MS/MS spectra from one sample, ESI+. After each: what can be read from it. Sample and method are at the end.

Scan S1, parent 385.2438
Tall: m/z 129.1023
Medium: m/z 244.1658 [C11H22N3O3+]	385.2457 [C18H33N4O5+ (precursor)]
Short: m/z 116.0707 [C5H10NO2+]	130.1056
C18H33N4O5+; most likely C18H32N4O5 as [M+H]+. No structure assigned. Likely class: Carboxylic acids and derivatives. Observed at 82 s.

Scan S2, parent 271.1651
Tall: m/z 112.0758 [C6H10NO+]	271.1656 [C13H23N2O4+ (precursor)]
Medium: m/z 174.1127 [C8H16NO3+ (C5H7NO lost)]	210.0214	225.1601 [C12H21N2O2+ (CH2O2 lost)]
Short: m/z 113.0791	200.0369	253.1549 [C13H21N2O3+ (H2O lost)]
C13H23N2O4+; most likely C13H22N2O4 as [M+H]+. No structure assigned. Likely class: Carboxylic acids and derivatives. Observed at 86 s.

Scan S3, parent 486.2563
Tall: m/z 129.1023	242.1138 [C10H16N3O4+]	284.1608 [C13H22N3O4+]	327.2030 [C15H27N4O4+]	355.1978 [C16H27N4O5+]	486.2628
Medium: m/z 132.0656 [C5H10NO3+]	143.1180 [C7H15N2O+]	147.0764 [C5H11N2O3+]	157.0975 [C7H13N2O2+]	171.0766 [C7H11N2O3+]	185.0922 [C8H13N2O3+]	245.1134 [C10H17N2O5+]	256.1659 [C12H22N3O3+]	317.0587	328.2070	329.1931 [C12H29N2O8+]	333.0537	356.2021	373.1836	415.2192 [C18H31N4O7+ (C3H5NO lost)]	442.2778
Short: m/z 175.1192 [C6H15N4O2+]	197.1286	203.1028	226.1190	227.1030	240.1344	243.1175	260.1973	285.1635	337.1512	337.1873	355.1619 [C15H23N4O6+]	425.2032 [C19H29N4O7+ (C2H7NO lost)]	468.2461
C21H36N5O8+; most likely C21H35N5O8 as [M+H]+. No structure assigned. Likely class: Carboxylic acids and derivatives. Observed at 88 s.

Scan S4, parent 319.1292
Tall: m/z 158.0966 [C11H12N+]	211.0868 [C13H11N2O+]	301.1186 [C16H17N2O4+ (H2O lost)]	319.1291 [C16H19N2O5+ (precursor)]
Medium: m/z 159.0998	185.1075 [C12H13N2+]	241.0974 [C14H13N2O2+ (C2H6O3 lost)]	265.0975 [C16H13N2O2+ (3 H2O lost)]	302.1223
Short: m/z 106.0500 [C3H8NO3+]	110.0713	120.0809	128.1070 [C7H14NO+]	129.1023	130.0499 [C5H8NO3+]	130.0652 [C9H8N+]	143.0452 [C5H7N2O3+]	157.0762 [C10H9N2+]	159.0923 [C10H11N2+]	160.0974 [C7H14NO3+]	163.0713 [C5H11N2O4+]	168.0809 [C12H10N+]	170.0602 [C11H8NO+]	170.0966 [C12H12N+]	173.0923 [C7H13N2O3+]	173.1289	184.0757 [C12H10NO+]	186.1108	187.1229 [C12H15N2+]	196.0756 [C13H10NO+]	209.0711 [C13H9N2O+]	212.0903	221.0925 [C11H13N2O3+ (C5H6O2 lost)]	247.0870 [C16H11N2O+ (H8O4 lost)]	273.1241 [C15H17N2O3+ (CH2O2 lost)]	283.1078 [C16H15N2O3+ (2 H2O lost)]
Tentative composition C16H19N2O5+. Observed at 88 s.

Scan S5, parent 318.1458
Tall: m/z 158.0966 [C11H12N+]	185.1075 [C12H13N2+]	301.1187 [C16H17N2O4+ (NH3 lost)]
Medium: m/z 143.0453 [C5H7N2O3+]	144.0809 [C10H10N+]	159.1000	168.0810 [C12H10N+]	170.0966 [C12H12N+]	184.0759 [C12H10NO+]	196.0759 [C13H10NO+]	211.0869 [C13H11N2O+]	318.1455 [C16H20N3O4+ (precursor)]
Short: m/z 106.0500	148.0606	159.0919	161.0559 [C5H9N2O4+]	170.0601	187.1231 [C12H15N2+]	275.1028 [C14H15N2O4+ (C2H5N lost)]
C16H20N3O4+; most likely C16H19N3O4 as [M+H]+. No structure assigned. Likely class: Harmala alkaloids. Observed at 90 s.
Chance of each structure for C16H19N3O4 [M+H]+: CC1NC(C(=O)NC(CO)C(=O)O)Cc2c1[nH]c1ccccc21 (in silico), p=14% | none of these, p=86%

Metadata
Sample origin: Variovorax sp. GV035
Mass spectrometer: Q Exactive
Preparation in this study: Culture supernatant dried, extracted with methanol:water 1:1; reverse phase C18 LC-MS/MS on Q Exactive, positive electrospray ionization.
Material: culture supernatant
Method: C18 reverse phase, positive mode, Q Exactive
Extract: methanol-water (1:1)
Medium: R2A
Strain: Variovorax sp. GV035
Data set: Populus trees 153 microbial isolates
